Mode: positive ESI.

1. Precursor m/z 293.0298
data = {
    163.039: (5, "C9H7O3+ (loss of C4H2O5)"),
    191.034: (19, "C10H7O4+ (loss of C3H2O4)"),
    205.014: 8,
    207.028: 4,
    219.029: (100, "C11H7O5+ (loss of C2H2O3)"),
    247.024: (26, "C12H7O6+ (loss of CH2O2)"),
    247.094: 3,
    261.124: 6,
    265.035: (4, "C12H9O7+ (loss of CO)"),
    275.019: (6, "C13H7O7+ (loss of H2O)"),
    275.100: 4,
    275.137: 3,
    276.159: 4,
    293.030: (51, "C13H9O8+ (precursor)")
}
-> Ion C13H9O8+, likely [M+H]+ of C13H8O8; structure open. Estimated probability 0.76. Elutes at 3.0 min.

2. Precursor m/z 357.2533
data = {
    81.070: (2, "C6H9+"),
    93.071: (2, "C7H9+"),
    95.086: (2, "C7H11+"),
    107.086: (3, "C8H11+"),
    124.076: (2, "C7H10NO+"),
    133.101: (3, "C10H13+"),
    147.117: (3, "C11H15+"),
    188.143: (3, "C13H18N+ (loss of C9H15NO2)"),
    206.154: (19, "C13H20NO+ (loss of C9H13NO)"),
    220.170: (4, "C14H22NO+ (loss of C8H11NO)"),
    232.169: (3, "C15H22NO+ (loss of C7H11NO)"),
    242.153: 4,
    257.165: (3, "C16H21N2O+ (loss of C6H12O)"),
    259.180: (2, "C16H23N2O+ (loss of C6H10O)"),
    273.160: (2, "C16H21N2O2+ (loss of C6H12)"),
    279.138: 3,
    287.176: (4, "C17H23N2O2+ (loss of C5H10)"),
    322.217: (5, "C22H28NO+ (loss of H2O + NH3)"),
    325.144: 3,
    339.242: (7, "C22H31N2O+ (loss of H2O)"),
    340.228: (3, "C22H30NO2+ (loss of NH3)"),
    357.254: (100, "C22H33N2O2+ (precursor)")
}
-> Level 4: C22H33N2O2+. Elutes at 5.6 min.

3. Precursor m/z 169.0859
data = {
    79.055: (10, "C6H7+ (loss of C3H6O3)"),
    81.071: (40, "C6H9+ (loss of C3H4O3)"),
    85.066: (12, "C5H9O+ (loss of C4H4O2)"),
    93.071: (43, "C7H9+ (loss of C2H4O3)"),
    95.050: (9, "C6H7O+ (loss of C3H6O2)"),
    95.086: (23, "C7H11+ (loss of C2H2O3)"),
    99.081: (24, "C6H11O+ (loss of C3H2O2)"),
    105.070: (12, "C8H9+ (loss of CH2O2 + H2O)"),
    107.086: (10, "C8H11+ (loss of CH2O3)"),
    109.065: (100, "C7H9O+ (loss of C2H4O2)"),
    109.102: 9,
    111.045: (90, "C6H7O2+ (loss of C3H6O)"),
    111.081: (12, "C7H11O+ (loss of C2H2O2)"),
    123.045: (14, "C7H7O2+ (loss of C2H6O)"),
    123.081: (84, "C8H11O+ (loss of CH2O2)"),
    127.076: (57, "C7H11O2+ (loss of C2H2O)"),
    133.101: 16,
    137.060: (12, "C8H9O2+ (loss of CH4O)"),
    141.055: (10, "C7H9O3+ (loss of C2H4)"),
    151.076: (40, "C9H11O2+ (loss of H2O)"),
    151.112: 9,
    169.086: (70, "C9H13O3+ (precursor)")
}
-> Ion C9H13O3+, likely [M+H]+ of C9H12O3; structure open. Estimated probability 0.81. Elutes at 3.0 min.
Structure candidates for C9H12O3 [M+H]+, most likely first: 21% 3-methyl-2-(3-oxobutyl)-2H-furan-5-one, CC(=O)CCC1OC(=O)C=C1C | 4% 3,5-dimethyl-5-(2-oxopropyl)furan-2-one, CC(=O)CC1(C)C=C(C)C(=O)O1 | 3% 8-oxaspiro[4.5]decane-7,9-dione, O=C1CC2(CCCC2)CC(=O)O1 | 72% none of these

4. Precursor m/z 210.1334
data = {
    75.045: 2,
    83.050: (11, "C5H7O+ (loss of C3H13NO4)"),
    85.029: (100, "C4H5O2+ (loss of C4H15NO3)"),
    85.065: (18, "C5H9O+ (loss of C3H11NO4)"),
    87.045: (16, "C4H7O2+ (loss of C4H13NO3)"),
    99.045: (20, "C5H7O2+ (loss of C3H13NO3)"),
    101.024: (10, "C4H5O3+ (loss of C4H15NO2)"),
    101.060: (8, "C5H9O2+ (loss of C3H11NO3)"),
    111.045: (9, "C6H7O2+ (loss of C2H13NO3)"),
    113.060: 4,
    115.040: 3,
    115.076: 2,
    117.055: 2,
    129.055: (7, "C6H9O3+ (loss of C2H11NO2)"),
    133.050: 4,
    143.070: (12, "C7H11O3+ (loss of CH9NO2)"),
    160.097: 2,
    161.045: 2,
    161.081: (33, "C7H13O4+ (loss of CH7NO)")
}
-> Ion formula C8H20NO5+; adduct and structure open. Estimated probability 1.00. Elutes at 1.0 min.

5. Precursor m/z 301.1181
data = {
    83.050: (5, "C5H7O+"),
    99.045: (5, "C5H7O2+"),
    109.065: (7, "C7H9O+ (loss of C9H8N2O3)"),
    112.076: (5, "C6H10NO+ (loss of C10H7NO3)"),
    114.128: 15,
    125.060: (6, "C7H9O2+ (loss of C9H8N2O2)"),
    139.086: (14, "C7H11N2O+ (loss of C9H6O3)"),
    149.060: (5, "C9H9O2+ (loss of C7H8N2O2)"),
    167.071: (12, "C9H11O3+ (loss of C7H6N2O)"),
    168.139: 9,
    177.055: (8, "C10H9O3+ (loss of C6H8N2O)"),
    177.092: (6, "C11H13O2+ (loss of C5H4N2O2)"),
    186.149: 11,
    205.087: (6, "C12H13O3+ (loss of C4H4N2O)"),
    209.108: (8, "C14H13N2+ (loss of C2H4O4)"),
    213.197: 6,
    223.060: 5,
    225.125: 6,
    237.104: (7, "C15H13N2O+ (loss of CH2O2 + H2O)"),
    257.128: (5, "C15H17N2O2+ (loss of CO2)"),
    283.108: (69, "C16H15N2O3+ (loss of H2O)"),
    301.119: (100, "C16H17N2O4+ (precursor)")
}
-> Ion C16H17N2O4+, likely [M+H]+ of C16H16N2O4; structure open. Estimated probability 0.75. Elutes at 2.8 min.

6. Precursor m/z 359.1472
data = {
    95.086: (9, "C7H11+"),
    103.055: (19, "C8H7+"),
    109.065: (9, "C7H9O+"),
    119.086: (10, "C9H11+"),
    123.081: (26, "C8H11O+"),
    131.049: (100, "C9H7O+"),
    137.060: (9, "C8H9O2+"),
    151.076: (45, "C9H11O2+"),
    175.075: (10, "C11H11O2+ (loss of C9H12O4)"),
    179.071: (12, "C10H11O3+ (loss of C10H12O3)"),
    189.092: (10, "C12H13O2+ (loss of C8H10O4)"),
    203.070: (10, "C12H11O3+ (loss of C8H12O3)"),
    225.128: (9, "C16H17O+ (loss of C4H6O5)"),
    239.107: (9, "C16H15O2+ (loss of C4H8O4)"),
    253.086: (12, "C16H13O3+ (loss of C4H10O3)"),
    285.113: (29, "C17H17O4+ (loss of C3H6O2)"),
    313.144: (12, "C19H21O4+ (loss of CH2O2)"),
    313.181: 10,
    327.125: (29, "C19H19O5+ (loss of CH4O)"),
    341.139: (13, "C20H21O5+ (loss of H2O)"),
    341.176: 15,
    359.149: (38, "C20H23O6+ (precursor)")
}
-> Ion formula C20H23O6+; adduct and structure open. Estimated probability 1.00. Elutes at 4.4 min.

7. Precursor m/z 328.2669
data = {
    81.071: (100, "C6H9+"),
    83.086: (45, "C6H11+"),
    93.071: (22, "C7H9+"),
    95.086: (99, "C7H11+"),
    97.102: (35, "C7H13+"),
    105.071: (22, "C8H9+"),
    109.102: (80, "C8H13+"),
    119.086: (25, "C9H11+"),
    121.102: (37, "C9H13+"),
    123.117: (33, "C9H15+"),
    133.102: (33, "C10H13+ (loss of C9H25NOS)"),
    135.117: (21, "C10H15+ (loss of C9H23NOS)"),
    137.097: (21, "C9H13O+ (loss of C10H25NS)"),
    147.117: (28, "C11H15+ (loss of C8H23NOS)"),
    149.133: (21, "C11H17+ (loss of C8H21NOS)"),
    161.133: (31, "C12H17+ (loss of C7H21NOS)"),
    175.149: (22, "C13H19+ (loss of C6H19NOS)"),
    245.227: (85, "C18H29+ (loss of CH9NOS)"),
    263.237: (85, "C18H31O+ (loss of CH7NS)"),
    280.264: (59, "C18H34NO+ (loss of CH4S)"),
    311.241: (25, "C19H35OS+ (loss of NH3)"),
    328.268: (21, "C19H38NOS+ (precursor)")
}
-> Formula only (level 4): C19H37NOS, [M+H]+. Elutes at 7.8 min.

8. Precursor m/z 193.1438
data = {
    91.055: (7, "C7H7+ (loss of C2H14O4)"),
    93.070: (6, "C7H9+ (loss of C2H12O4)"),
    99.081: (6, "C6H11O+ (loss of C3H10O3)"),
    105.071: (13, "C8H9+ (loss of CH12O4)"),
    115.076: (7, "C6H11O2+ (loss of C3H10O2)"),
    117.091: (100, "C6H13O2+ (loss of C3H8O2)"),
    119.050: 8,
    119.086: 9,
    120.053: 12,
    133.028: 4,
    133.065: 9,
    133.102: 7,
    135.080: 5,
    137.060: 5,
    147.081: 11,
    150.055: 22,
    151.076: 7,
    165.055: 13,
    165.091: 7,
    175.076: 10,
    175.112: 6,
    193.143: (16, "C9H21O4+ (precursor)")
}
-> Ion C9H21O4+, likely [M+H]+ of C9H20O4; structure open. Estimated probability 0.94. Elutes at 2.9 min.

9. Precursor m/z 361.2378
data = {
    81.071: (10, "C6H9+"),
    95.086: (27, "C7H11+"),
    105.070: (12, "C8H9+"),
    115.076: (13, "C6H11O2+"),
    119.086: (10, "C9H11+"),
    121.102: (14, "C9H13+"),
    149.059: (10, "C9H9O2+"),
    157.102: (13, "C12H13+"),
    175.149: (11, "C13H19+ (loss of C9H14O4)"),
    215.107: (13, "C14H15O2+ (loss of C8H18O2)"),
    251.180: (13, "C19H23+ (loss of C3H10O4)"),
    259.206: (36, "C18H27O+ (loss of C4H6O3)"),
    269.191: (13, "C19H25O+ (loss of C3H8O3)"),
    283.206: (15, "C20H27O+ (loss of C2H6O3)"),
    287.201: (12, "C19H27O2+ (loss of C3H6O2)"),
    293.191: (10, "C21H25O+ (loss of CH8O3)"),
    301.180: (18, "C19H25O3+ (loss of C3H8O)"),
    301.217: (24, "C20H29O2+ (loss of C2H4O2)"),
    311.201: (100, "C21H27O2+ (loss of CH6O2)"),
    329.211: (93, "C21H29O3+ (loss of CH4O)"),
    343.226: 21,
    361.240: (28, "C22H33O4+ (precursor)")
}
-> Ion formula C22H33O4+; adduct and structure open. Estimated probability 0.99. Elutes at 6.4 min.

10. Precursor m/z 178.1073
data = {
    75.045: 4,
    81.034: 3,
    83.050: (14, "C5H7O+ (loss of C2H9NO3)"),
    85.029: (100, "C4H5O2+ (loss of C3H11NO2)"),
    85.065: (20, "C5H9O+ (loss of C2H7NO3)"),
    86.061: 5,
    87.045: (16, "C4H7O2+ (loss of C3H9NO2)"),
    91.055: 3,
    99.045: (17, "C5H7O2+ (loss of C2H9NO2)"),
    101.060: (12, "C5H9O2+ (loss of C2H7NO2)"),
    105.037: 3,
    111.045: (10, "C6H7O2+ (loss of CH9NO2)"),
    113.060: (7, "C6H9O2+ (loss of CH7NO2)"),
    114.092: 81,
    115.076: 3,
    119.050: 8,
    128.951: 3,
    129.055: 3,
    129.953: 4,
    143.071: (8, "C7H11O3+ (loss of H2O + NH3)"),
    160.097: (4, "C7H14NO3+ (loss of H2O)"),
    161.081: (13, "C7H13O4+ (loss of NH3)")
}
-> Ion formula C7H16NO4+; adduct and structure open. Estimated probability 1.00. Elutes at 1.0 min.

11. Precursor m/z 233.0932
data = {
    85.029: 1,
    95.050: 2,
    130.065: (3, "C9H8N+ (loss of C3H5NO3)"),
    131.086: 1,
    141.055: 1,
    145.101: 1,
    155.034: 2,
    155.070: 1,
    156.102: 5,
    159.080: 2,
    172.076: (3, "C11H10NO+ (loss of CH3NO2)"),
    173.097: 2,
    187.075: 1,
    205.075: 3,
    215.082: (59, "C12H11N2O2+ (loss of H2O)"),
    215.127: 4,
    233.093: (100, "C12H13N2O3+ (precursor)")
}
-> Ion C12H13N2O3+, likely [M+H]+ of C12H12N2O3; structure open. Estimated probability 0.91. Elutes at 2.8 min.

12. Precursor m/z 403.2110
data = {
    95.086: (22, "C7H11+"),
    105.071: (15, "C8H9+"),
    107.086: (16, "C8H11+"),
    119.086: (25, "C9H11+"),
    121.065: (44, "C8H9O+"),
    121.102: (15, "C9H13+"),
    133.102: (16, "C10H13+"),
    135.118: (15, "C10H15+"),
    149.096: (15, "C10H13O+"),
    161.097: (19, "C11H13O+"),
    171.117: (17, "C13H15+"),
    173.097: (19, "C12H13O+"),
    173.133: (16, "C13H17+"),
    213.128: (16, "C15H17O+ (loss of C8H14O5)"),
    283.134: (15, "C18H19O3+ (loss of C5H12O3)"),
    311.166: (15, "C20H23O3+ (loss of C3H8O3)"),
    325.181: (18, "C21H25O3+ (loss of C2H6O3)"),
    343.192: (19, "C21H27O4+ (loss of C2H4O2)"),
    353.174: (16, "C22H25O4+ (loss of CH6O2)"),
    371.187: (41, "C22H27O5+ (loss of CH4O)"),
    385.239: 22,
    403.215: (100, "C23H31O6+ (precursor)")
}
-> Ion formula C23H31O6+; adduct and structure open. Estimated probability 0.98. Elutes at 5.1 min.

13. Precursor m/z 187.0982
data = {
    80.050: 3,
    81.046: 2,
    93.045: 2,
    95.061: 3,
    107.061: (76, "C6H7N2+ (loss of C4H4N2)"),
    108.069: 4,
    109.076: 4,
    121.076: (6, "C7H9N2+ (loss of C3H2N2)"),
    122.072: 4,
    122.084: 2,
    134.071: 4,
    146.071: 3,
    147.067: (5, "C7H7N4+ (loss of C3H4)"),
    147.078: 2,
    147.092: 2,
    148.087: (100, "C8H10N3+ (loss of C2HN)"),
    149.083: 3,
    149.095: 13,
    161.082: 2,
    162.103: 8,
    172.087: 9,
    174.078: 3
}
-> Ion formula probably C10H11N4+. Estimated probability 0.67. Elutes at 11.1 min.

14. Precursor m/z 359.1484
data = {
    95.086: 4,
    103.055: (16, "C8H7+"),
    105.070: 2,
    123.081: (8, "C8H11O+"),
    131.049: (100, "C9H7O+"),
    133.065: (9, "C9H9O+"),
    141.091: (5, "C8H13O2+"),
    151.076: 3,
    161.060: (10, "C10H9O2+ (loss of C10H14O4)"),
    179.070: (41, "C10H11O3+ (loss of C10H12O3)"),
    193.086: (9, "C11H13O3+ (loss of C9H10O3)"),
    197.081: (13, "C10H13O4+ (loss of C10H10O2)"),
    211.096: 2,
    327.123: (8, "C19H19O5+ (loss of CH4O)"),
    341.139: (10, "C20H21O5+ (loss of H2O)"),
    345.134: (5, "C19H21O6+ (loss of CH2)")
}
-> Ion C20H23O6+, likely [M+H]+ of C20H22O6; structure open. Estimated probability 0.86. Elutes at 5.4 min.

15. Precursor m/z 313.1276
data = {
    109.065: (49, "C7H9O+"),
    119.086: (40, "C9H11+ (loss of C6H10O7)"),
    133.101: (61, "C10H13+ (loss of C5H8O7)"),
    147.081: (40, "C10H11O+ (loss of C5H10O6)"),
    161.097: (58, "C11H13O+ (loss of C4H8O6)"),
    175.076: (65, "C11H11O2+ (loss of C4H10O5)"),
    175.112: (56, "C12H15O+ (loss of C3H6O6)"),
    179.070: (49, "C10H11O3+ (loss of C5H10O4)"),
    189.091: (65, "C12H13O2+ (loss of C3H8O5)"),
    193.050: (46, "C10H9O4+ (loss of C5H12O3)"),
    193.087: (62, "C11H13O3+ (loss of C4H8O4)"),
    203.070: (49, "C12H11O3+ (loss of C3H10O4)"),
    207.102: (67, "C12H15O3+ (loss of C3H6O4)"),
    217.086: (57, "C13H13O3+ (loss of C2H8O4)"),
    221.081: (58, "C12H13O4+ (loss of C3H8O3)"),
    235.061: (43, "C12H11O5+ (loss of C3H10O2)"),
    235.097: (100, "C13H15O4+ (loss of C2H6O3)"),
    249.112: (51, "C14H17O4+ (loss of CH2O2 + H2O)"),
    253.107: (87, "C13H17O5+ (loss of C2H4O2)"),
    263.092: (42, "C14H15O5+ (loss of CH6O2)"),
    281.102: (56, "C14H17O6+ (loss of CH4O)"),
    295.118: (40, "C15H19O6+ (loss of H2O)")
}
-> Ion formula C15H21O7+; adduct and structure open. Estimated probability 1.00. Elutes at 3.6 min.

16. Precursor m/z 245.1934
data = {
    77.006: (7, "C2H5OS+ (loss of C12H24)"),
    81.071: (4, "C6H9+ (loss of C8H20OS)"),
    83.086: (14, "C6H11+ (loss of C8H18OS)"),
    87.027: (4, "C4H7S+ (loss of C10H22O)"),
    91.022: (3, "C3H7OS+ (loss of C11H22)"),
    95.086: (5, "C7H11+ (loss of C7H18OS)"),
    97.102: (11, "C7H13+ (loss of C7H16OS)"),
    101.042: (2, "C5H9S+ (loss of C9H20O)"),
    105.037: (1, "C4H9OS+ (loss of C10H20)"),
    109.102: (3, "C8H13+ (loss of C6H16OS)"),
    111.117: (4, "C8H15+ (loss of C6H14OS)"),
    115.058: (2, "C6H11S+ (loss of C8H18O)"),
    119.053: (1, "C5H11OS+ (loss of C9H18)"),
    123.117: (1, "C9H15+ (loss of C5H14OS)"),
    129.074: (1, "C7H13S+ (loss of C7H16O)"),
    133.068: (2, "C6H13OS+ (loss of C8H16)"),
    157.103: 2,
    161.099: 2,
    175.114: 1,
    185.133: 2,
    227.182: 2,
    245.193: (100, "C14H29OS+ (precursor)")
}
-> Ion C14H29OS+, likely [M+H]+ of C14H28OS; structure open. Estimated probability 0.90. Elutes at 6.1 min.

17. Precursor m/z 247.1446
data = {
    124.087: 24,
    186.116: 7,
    201.139: (25, "C13H17N2+ (loss of CH2O2)"),
    214.110: 3,
    229.134: (95, "C14H17N2O+ (loss of H2O)"),
    247.145: (100, "C14H19N2O2+ (precursor)")
}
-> Ion formula C14H19N2O2+; adduct and structure open. Estimated probability 1.00. Elutes at 2.8 min.

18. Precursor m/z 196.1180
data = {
    75.045: (59, "C3H7O2+ (loss of C4H11NO3)"),
    83.050: (4, "C5H7O+ (loss of C2H11NO4)"),
    85.029: (12, "C4H5O2+ (loss of C3H13NO3)"),
    86.061: 2,
    87.045: (100, "C4H7O2+ (loss of C3H11NO3)"),
    97.029: (11, "C5H5O2+ (loss of C2H13NO3)"),
    99.045: (22, "C5H7O2+ (loss of C2H11NO3)"),
    101.060: (5, "C5H9O2+ (loss of C2H9NO3)"),
    111.045: 3,
    115.039: (8, "C5H7O3+ (loss of C2H11NO2)"),
    129.055: (12, "C6H9O3+ (loss of CH9NO2)"),
    131.951: 2,
    146.082: 4,
    147.066: (6, "C6H11O4+ (loss of CH7NO)"),
    164.092: 2
}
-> Ion formula C7H18NO5+; adduct and structure open. Estimated probability 1.00. Elutes at 0.9 min.

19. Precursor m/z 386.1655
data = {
    83.050: (5, "C5H7O+"),
    85.029: (16, "C4H5O2+"),
    87.045: 3,
    95.013: (5, "C5H3O2+"),
    99.045: 2,
    111.044: (7, "C6H7O2+"),
    113.024: (18, "C5H5O3+"),
    117.056: 3,
    123.009: 3,
    127.039: (5, "C6H7O3+"),
    129.055: 2,
    131.034: (10, "C5H7O4+"),
    139.040: 2,
    141.019: 2,
    145.050: (4, "C6H9O4+"),
    155.034: (100, "C7H7O4+"),
    159.029: (7, "C6H7O5+"),
    173.045: (37, "C7H9O5+"),
    191.055: (7, "C7H11O6+ (loss of C7H17NO5)"),
    227.057: 3,
    301.093: 3,
    351.110: 2
}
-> Ion C14H28NO11+, likely [M+NH4]+ of C14H24O11; structure open. Estimated probability 0.98. Elutes at 2.5 min.

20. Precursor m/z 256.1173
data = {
    93.070: 2,
    122.061: (4, "C7H8NO+ (loss of C5H10O4)"),
    136.076: (8, "C8H10NO+ (loss of C4H8O4)"),
    150.055: 3,
    151.075: 3,
    164.071: (10, "C9H10NO2+ (loss of C3H8O3)"),
    168.102: 4,
    179.071: 3,
    182.081: (5, "C9H12NO3+ (loss of C3H6O2)"),
    192.066: (36, "C10H10NO3+ (loss of C2H8O2)"),
    196.097: (27, "C10H14NO3+ (loss of C2H4O2)"),
    224.092: (100, "C11H14NO4+ (loss of CH4O)"),
    239.091: 3,
    239.129: 2,
    256.119: (8, "C12H18NO5+ (precursor)")
}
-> Ion C12H18NO5+, likely [M+H]+ of C12H17NO5; structure open. Estimated probability 0.94. Elutes at 3.4 min.
Structure candidates for C12H17NO5 [M+H]+, most likely first: 8% COC(=O)CCC1(C)C=C(CC(=O)OC)NC1=O | 6% COC(=O)C=C1CNC(=O)C1(C)CCC(=O)OC | 4% COC(=O)CCC1C(=O)NC2(C)OC(=O)CC12C | 82% none of these

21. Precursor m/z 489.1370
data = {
    135.044: (7, "C8H7O2+"),
    285.077: (5, "C16H13O5+"),
    297.076: (57, "C17H13O5+ (loss of C7H12O6)"),
    298.084: 8,
    309.076: (45, "C18H13O5+ (loss of C6H12O6)"),
    311.091: (7, "C18H15O5+ (loss of C6H10O6)"),
    323.092: (5, "C19H15O5+ (loss of C5H10O6)"),
    325.072: (5, "C18H13O6+ (loss of C6H12O5)"),
    327.087: (100, "C18H15O6+ (loss of C6H10O5)"),
    337.108: (12, "C20H17O5+ (loss of C4H8O6)"),
    339.088: (7, "C19H15O6+ (loss of C5H10O5)"),
    347.091: (4, "C21H15O5+ (loss of C3H10O6)"),
    351.087: (33, "C20H15O6+ (loss of C4H10O5)"),
    357.097: (8, "C19H17O7+ (loss of C5H8O4)"),
    365.102: (8, "C21H17O6+ (loss of C3H8O5)"),
    375.087: (10, "C22H15O6+ (loss of C2H10O5)"),
    393.097: (26, "C22H17O7+ (loss of C2H8O4)"),
    411.107: (10, "C22H19O8+ (loss of C2H6O3)"),
    429.120: (5, "C22H21O9+ (loss of C2H4O2)"),
    453.119: (33, "C24H21O9+ (loss of 2 H2O)"),
    471.128: (27, "C24H23O10+ (loss of H2O)"),
    489.135: (38, "C24H25O11+ (precursor)")
}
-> Ion C24H25O11+, likely [M+H]+ of C24H24O11; structure open. Class: Flavonoids. Estimated probability 0.98. Elutes at 4.0 min.
Structure candidates for C24H24O11 [M+H]+, most likely first: 13% COc1ccc(-c2cc(=O)c3c(O)cc(O)c(C4OC(COC(C)=O)C(O)C(O)C4O)c3o2)cc1 (in silico) | 87% none of these

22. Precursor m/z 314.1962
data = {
    119.086: (41, "C9H11+ (loss of C7H17NO5)"),
    147.080: (29, "C10H11O+ (loss of C6H17NO4)"),
    159.117: (43, "C12H15+ (loss of C4H13NO5)"),
    173.133: (28, "C13H17+ (loss of C3H11NO5)"),
    177.092: 32,
    177.128: (33, "C12H17O+ (loss of C4H11NO4)"),
    187.112: (48, "C13H15O+ (loss of C3H13NO4)"),
    201.128: (40, "C14H17O+ (loss of C2H11NO4)"),
    205.086: 49,
    205.122: (57, "C13H17O2+ (loss of C3H11NO3)"),
    219.103: (29, "C13H15O3+ (loss of C3H13NO2)"),
    219.138: (68, "C14H19O2+ (loss of C2H9NO3)"),
    223.133: (50, "C13H19O3+ (loss of C3H9NO2)"),
    229.122: (56, "C15H17O2+ (loss of CH11NO3)"),
    233.154: (34, "C15H21O2+ (loss of CH7NO3)"),
    237.112: (43, "C13H17O4+ (loss of C3H11NO)"),
    247.133: (75, "C15H19O3+ (loss of CH9NO2)"),
    261.149: (100, "C16H21O3+ (loss of 2 H2O + NH3)"),
    265.108: 34,
    265.143: 35,
    279.159: (91, "C16H23O4+ (loss of H2O + NH3)"),
    297.170: (66, "C16H25O5+ (loss of NH3)")
}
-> Ion formula probably C16H28NO5+. Estimated probability 0.89. Elutes at 4.6 min.

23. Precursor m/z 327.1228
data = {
    81.071: (4, "C6H9+"),
    93.070: (4, "C7H9+"),
    95.086: (11, "C7H11+"),
    98.985: 5,
    103.055: (14, "C8H7+"),
    105.071: (4, "C8H9+"),
    107.086: (4, "C8H11+"),
    119.086: 3,
    123.081: (14, "C8H11O+"),
    123.118: 3,
    131.049: (100, "C9H7O+ (loss of C10H12O4)"),
    133.065: (6, "C9H9O+ (loss of C10H10O4)"),
    133.101: 4,
    141.091: (6, "C8H13O2+ (loss of C11H6O3)"),
    151.075: (5, "C9H11O2+ (loss of C10H8O3)"),
    161.060: 4,
    161.096: (4, "C11H13O+ (loss of C8H6O4)"),
    179.070: (17, "C10H11O3+ (loss of C9H8O2)"),
    203.107: 4,
    235.133: 3,
    267.139: 4,
    327.123: (14, "C19H19O5+ (precursor)")
}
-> Ion formula C19H19O5+; adduct and structure open. Estimated probability 0.98. Elutes at 5.4 min.

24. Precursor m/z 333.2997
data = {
    85.102: (65, "C6H13+"),
    89.060: 100,
    89.065: 13,
    121.102: (10, "C9H13+"),
    128.954: 11,
    133.086: 22,
    151.096: (57, "C6H15O4+ (loss of C13H26)"),
    227.107: 10
}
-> Ion C19H41O4+, likely [M+H]+ of C19H40O4; structure open. Estimated probability 0.95. Elutes at 7.2 min.
Structure candidates for C19H40O4 [M+H]+, most likely first: 55% 2-[2-(2-tridecoxyethoxy)ethoxy]ethanol, CCCCCCCCCCCCCOCCOCCOCCO | 4% 2-[2-[2-(11-methyldodecoxy)ethoxy]ethoxy]ethanol, CC(C)CCCCCCCCCCOCCOCCOCCO | 41% none of these

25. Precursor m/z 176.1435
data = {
    83.086: (26, "C6H11+ (loss of C6H7N)"),
    94.066: (100, "C6H8N+ (loss of C6H10)"),
    176.144: (15, "C12H18N+ (precursor)")
}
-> Ion formula C12H18N+; adduct and structure open. Estimated probability 1.00. Elutes at 3.4 min.

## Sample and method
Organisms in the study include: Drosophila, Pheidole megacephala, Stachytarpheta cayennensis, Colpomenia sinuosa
Mass spectrometer: Q Exactive
Run details: material: seawater dissolved organic matter; method: C18 reverse phase, positive mode, Q Exactive; latitude and longitude as deposited: 21.62 N, 158.01 W; extract: methanol (100%)
Study: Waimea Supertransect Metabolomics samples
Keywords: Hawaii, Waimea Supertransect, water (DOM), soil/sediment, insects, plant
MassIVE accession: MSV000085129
